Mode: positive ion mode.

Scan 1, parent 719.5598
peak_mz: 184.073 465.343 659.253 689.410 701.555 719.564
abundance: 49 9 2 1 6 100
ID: Ion C39H80N2O7P+, likely [M+H]+ of C39H79N2O7P; structure open. Eluted at 4.8 min.
Annotated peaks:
  m/z 184.073 C5H15NO4P+
  m/z 465.343 C23H50N2O5P+
  m/z 701.555 C39H78N2O6P+ (loss of H2O)
  m/z 719.564 precursor

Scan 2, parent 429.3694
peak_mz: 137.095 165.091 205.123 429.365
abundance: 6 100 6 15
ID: Composition C29H49O2+; not identified further. Eluted at 5.1 min.
Annotated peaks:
  m/z 137.095 C9H13O+
  m/z 165.091 C10H13O2+
  m/z 205.123 C13H17O2+

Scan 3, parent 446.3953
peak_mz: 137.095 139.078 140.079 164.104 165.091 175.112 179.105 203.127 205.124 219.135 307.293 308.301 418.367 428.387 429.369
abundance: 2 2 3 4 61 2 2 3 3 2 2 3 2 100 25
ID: Best ion formula, uncertain: C29H52NO2+. Another ion of the same compound would help confirm this. Eluted at 5.1 min.
Annotated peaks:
  m/z 165.091 C10H13O2+
  m/z 428.387 C29H50NO+ (loss of H2O)
  m/z 429.369 C29H49O2+ (loss of NH3)

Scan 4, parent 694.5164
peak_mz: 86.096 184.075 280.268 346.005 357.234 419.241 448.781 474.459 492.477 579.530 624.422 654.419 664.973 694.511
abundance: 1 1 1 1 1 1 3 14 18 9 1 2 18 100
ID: Not annotated. Eluted at 5.1 min.

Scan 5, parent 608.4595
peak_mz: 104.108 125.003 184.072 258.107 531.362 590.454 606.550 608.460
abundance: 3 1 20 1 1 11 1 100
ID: [M+H]+ of LPC 24:0, C32H66NO7P; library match, given at the level the spectrum supports. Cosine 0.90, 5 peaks. Eluted at 5.2 min.
Annotated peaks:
  m/z 184.072 C5H15NO4P+
  m/z 590.454 C32H65NO6P+ (loss of H2O)
  m/z 608.460 precursor

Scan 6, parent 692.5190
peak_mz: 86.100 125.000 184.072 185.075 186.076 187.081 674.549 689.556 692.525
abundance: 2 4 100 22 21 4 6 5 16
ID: Fragments are those of a phosphatidylcholine. Mass fits PC 29:0, C37H74NO8P, as [M+H]+. Sum composition; the individual chains are not resolved. Eluted at 5.5 min.
Annotated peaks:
  m/z 184.072 C5H15NO4P+
  m/z 692.525 precursor

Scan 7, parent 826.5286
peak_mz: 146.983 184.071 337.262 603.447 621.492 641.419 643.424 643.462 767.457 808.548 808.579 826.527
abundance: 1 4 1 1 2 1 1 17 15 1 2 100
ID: Ion C46H78NNaO8P+, likely [M+Na]+ of C46H78NO8P; structure open. Class: Glycerophospholipids. Eluted at 5.5 min.
Annotated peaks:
  m/z 146.983 C4H4O4P+
  m/z 603.447 C35H65NaO4P+
  m/z 767.457 C43H69NaO8P+ (loss of C3H9N)
  m/z 826.527 precursor

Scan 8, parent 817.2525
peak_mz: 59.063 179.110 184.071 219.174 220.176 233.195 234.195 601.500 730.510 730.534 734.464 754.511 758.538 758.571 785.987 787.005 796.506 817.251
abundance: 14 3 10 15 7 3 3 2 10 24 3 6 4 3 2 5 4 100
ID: Unassigned. Eluted at 5.6 min.

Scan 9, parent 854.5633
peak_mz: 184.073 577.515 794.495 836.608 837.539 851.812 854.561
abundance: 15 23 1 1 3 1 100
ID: PC 42:10, C50H80NO8P, [M+H]+; phosphatidylcholine by its class-specific fragments. Eluted at 5.7 min.
Annotated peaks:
  m/z 184.073 C5H15NO4P+
  m/z 577.515 C37H69O4+
  m/z 837.539 C50H78O8P+ (loss of NH3)
  m/z 854.561 precursor

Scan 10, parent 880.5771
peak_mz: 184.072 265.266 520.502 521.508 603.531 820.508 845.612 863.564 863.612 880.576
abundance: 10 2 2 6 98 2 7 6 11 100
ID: No confident match or formula. Eluted at 5.8 min.

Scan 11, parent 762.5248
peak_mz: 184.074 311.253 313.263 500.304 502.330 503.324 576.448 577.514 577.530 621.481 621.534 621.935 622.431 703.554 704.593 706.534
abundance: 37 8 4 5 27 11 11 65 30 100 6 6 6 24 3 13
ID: PS 34:1, C40H76NO10P, [M+H]+; phosphatidylserine by its class-specific fragments. Eluted at 6.0 min.
Annotated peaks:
  m/z 502.330 C26H49NO6P+
  m/z 577.514 C37H69O4+
  m/z 577.530 C34H74O4P+
  m/z 621.481 C34H70O7P+
  m/z 621.534 C39H74O3P+
  m/z 706.534 C38H77NO8P+ (loss of C2O2)

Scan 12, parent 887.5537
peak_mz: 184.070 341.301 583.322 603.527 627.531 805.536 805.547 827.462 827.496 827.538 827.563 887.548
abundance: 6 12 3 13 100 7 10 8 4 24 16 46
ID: Ion C47H84O13P+, likely [M+H]+ of C47H83O13P; structure open. Eluted at 6.0 min.
Annotated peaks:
  m/z 627.531 C41H71O4+
  m/z 805.536 C46H78O9P+ (loss of CH6O4)
  m/z 827.538 C45H80O11P+ (loss of C2H4O2)

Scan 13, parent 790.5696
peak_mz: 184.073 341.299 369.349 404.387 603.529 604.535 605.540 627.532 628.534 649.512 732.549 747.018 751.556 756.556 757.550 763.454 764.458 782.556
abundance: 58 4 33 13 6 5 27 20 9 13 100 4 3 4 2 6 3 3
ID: ether phosphatidylcholine; PC O-38:7; C46H80NO7P; [M+H]+. Only the total of carbons and double bonds is known. Eluted at 6.0 min.
Annotated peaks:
  m/z 184.073 C5H15NO4P+
  m/z 369.349 C27H45+
  m/z 404.387 C27H50NO+
  m/z 627.532 C41H71O4+
  m/z 732.549 C44H77O6P+•

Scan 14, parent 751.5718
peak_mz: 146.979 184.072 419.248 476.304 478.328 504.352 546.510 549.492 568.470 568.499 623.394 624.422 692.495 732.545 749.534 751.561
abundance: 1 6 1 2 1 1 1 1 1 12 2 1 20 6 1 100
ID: [M+Na]+ of SM 36:2;O2, C41H81N2O6P. Eluted at 6.1 min.
Annotated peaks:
  m/z 692.495 C38H72NNaO6P+ (loss of C3H9N)

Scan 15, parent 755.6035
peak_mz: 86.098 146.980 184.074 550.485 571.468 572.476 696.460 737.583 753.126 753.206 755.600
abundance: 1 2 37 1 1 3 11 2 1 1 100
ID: Ion C43H84N2O6P+, likely [M+H]+ of C43H83N2O6P; structure open. Eluted at 6.1 min.
Annotated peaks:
  m/z 572.476 C33H67NO4P+
  m/z 755.600 precursor

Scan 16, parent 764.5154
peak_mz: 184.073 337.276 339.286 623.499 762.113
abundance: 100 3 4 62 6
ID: Composition C43H75NO8P+; not identified further. Eluted at 6.1 min.
Annotated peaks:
  m/z 184.073 C5H15NO4P+

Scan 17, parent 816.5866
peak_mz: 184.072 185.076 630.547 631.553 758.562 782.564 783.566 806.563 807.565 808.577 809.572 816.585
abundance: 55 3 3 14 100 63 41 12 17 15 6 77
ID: ether phosphatidylcholine; PC O-40:8; C48H82NO7P; [M+H]+. Eluted at 6.2 min.
Annotated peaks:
  m/z 184.072 C5H15NO4P+
  m/z 758.562 C46H79O6P+•
  m/z 782.564 C48H79O6P+•
  m/z 816.585 precursor

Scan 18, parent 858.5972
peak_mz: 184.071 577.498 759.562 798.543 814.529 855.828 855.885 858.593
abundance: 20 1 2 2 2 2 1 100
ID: Fragments are those of a phosphatidylcholine. Mass fits PC 42:8, C50H84NO8P, as [M+H]+. Eluted at 6.2 min.
Annotated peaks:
  m/z 184.071 C9H12O4+•
  m/z 798.543 C47H77NO7P+ (loss of C3H8O)
  m/z 858.593 precursor

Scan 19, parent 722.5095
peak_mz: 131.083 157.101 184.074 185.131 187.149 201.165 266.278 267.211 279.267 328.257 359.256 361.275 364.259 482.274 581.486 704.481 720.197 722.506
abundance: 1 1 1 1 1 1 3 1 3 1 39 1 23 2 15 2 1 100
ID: Ion C41H73NO7P+, likely [M+H]+ of C41H72NO7P; structure open. Eluted at 6.3 min.
Annotated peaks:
  m/z 279.267 C19H35O+
  m/z 359.256 C23H35O3+
  m/z 364.259 C18H39NO4P+
  m/z 722.506 precursor

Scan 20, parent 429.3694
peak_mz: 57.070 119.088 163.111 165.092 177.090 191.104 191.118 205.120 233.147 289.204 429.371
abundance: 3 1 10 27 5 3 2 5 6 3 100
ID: Composition C29H49O2+; not identified further. Eluted at 6.4 min.
Chance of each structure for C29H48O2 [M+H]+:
  Cc1c(C)c2c(c(C)c1O)CCC(C)(C=CCC(C)CCCC(C)CCCC(C)C)O2 (0.26)
  none of these (0.74)
Annotated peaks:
  m/z 57.070 C4H9+
  m/z 163.111 C11H15O+
  m/z 165.092 C10H13O2+
  m/z 177.090 C11H13O2+
  m/z 429.371 precursor

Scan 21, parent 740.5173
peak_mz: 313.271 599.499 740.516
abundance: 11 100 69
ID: Level 3: PE 36:4 | C41H74NO8P | [M+H]+. Eluted at 6.4 min.
Annotated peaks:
  m/z 313.271 C19H37O3+
  m/z 599.499 C39H67O4+
  m/z 740.516 precursor

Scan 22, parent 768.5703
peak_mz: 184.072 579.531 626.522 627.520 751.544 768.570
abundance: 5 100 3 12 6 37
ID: [M+NH4]+ of PG 34:0, C40H79O10P (rule-based lipid annotation). Eluted at 6.4 min.
Annotated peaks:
  m/z 579.531 C37H71O4+
  m/z 627.520 C37H71O7+
  m/z 751.544 C40H80O10P+ (loss of NH3)
  m/z 768.570 precursor

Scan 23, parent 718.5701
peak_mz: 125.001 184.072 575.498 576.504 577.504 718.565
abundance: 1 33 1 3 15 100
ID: [M+H]+ of PC O-32:1, C40H80NO7P (rule-based lipid annotation). Only the total of carbons and double bonds is known. Eluted at 6.5 min.
Annotated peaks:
  m/z 184.072 C5H15NO4P+
  m/z 718.565 precursor

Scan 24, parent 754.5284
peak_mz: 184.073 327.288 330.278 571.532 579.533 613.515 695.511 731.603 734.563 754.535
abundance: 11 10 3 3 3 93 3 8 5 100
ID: Composition C42H77NO8P+; not identified further. Eluted at 6.6 min.
Annotated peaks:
  m/z 184.073 C5H15NO4P+
  m/z 327.288 C20H39O3+
  m/z 613.515 C40H69O4+
  m/z 754.535 precursor

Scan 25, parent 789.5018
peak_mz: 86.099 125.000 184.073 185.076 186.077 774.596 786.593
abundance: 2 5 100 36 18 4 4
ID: Unassigned. Eluted at 6.9 min.

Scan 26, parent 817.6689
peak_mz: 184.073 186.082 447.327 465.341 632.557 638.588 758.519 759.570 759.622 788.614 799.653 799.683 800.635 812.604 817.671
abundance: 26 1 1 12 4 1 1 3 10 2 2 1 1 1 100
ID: Unknown. Eluted at 7.2 min.

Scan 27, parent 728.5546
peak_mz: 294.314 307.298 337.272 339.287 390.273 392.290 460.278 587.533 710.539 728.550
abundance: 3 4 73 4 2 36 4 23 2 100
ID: PE O-36:3, C41H78NO7P, [M+H]+ (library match). Sum composition; the individual chains are not resolved. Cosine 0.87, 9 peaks. Eluted at 7.3 min.
Annotated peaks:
  m/z 294.314 C20H40N+
  m/z 307.298 C21H39O+
  m/z 337.272 C21H37O3+
  m/z 339.287 C21H39O3+
  m/z 392.290 C20H43NO4P+
  m/z 728.550 precursor

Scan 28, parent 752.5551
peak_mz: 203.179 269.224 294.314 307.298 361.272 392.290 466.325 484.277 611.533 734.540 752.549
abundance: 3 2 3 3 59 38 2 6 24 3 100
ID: [M+H]+ of C43H78NO7P. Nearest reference: PE O-38:5; the fit is partial. Eluted at 7.3 min.
Annotated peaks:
  m/z 203.179 C15H23+
  m/z 269.224 C20H29+
  m/z 294.314 C20H40N+
  m/z 307.298 C21H39O+
  m/z 361.272 C23H37O3+
  m/z 392.290 C20H43NO4P+
  m/z 466.325 C23H49NO6P+
  m/z 752.549 precursor

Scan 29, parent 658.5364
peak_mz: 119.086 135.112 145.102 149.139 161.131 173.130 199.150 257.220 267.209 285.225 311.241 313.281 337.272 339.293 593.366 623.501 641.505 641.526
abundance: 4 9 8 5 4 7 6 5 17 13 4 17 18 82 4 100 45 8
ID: Composition C41H72NO5+; not identified further. Class: Glycerolipids. Eluted at 7.4 min.
Annotated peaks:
  m/z 145.102 C11H13+
  m/z 161.131 C12H17+
  m/z 267.209 C20H27+
  m/z 337.272 C21H37O3+
  m/z 339.293 C24H37N+•
  m/z 623.501 C41H67O4+ (loss of H2O + NH3)

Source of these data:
Sample origin: Homo sapiens
Clinical group: control
Material: plasma
Title: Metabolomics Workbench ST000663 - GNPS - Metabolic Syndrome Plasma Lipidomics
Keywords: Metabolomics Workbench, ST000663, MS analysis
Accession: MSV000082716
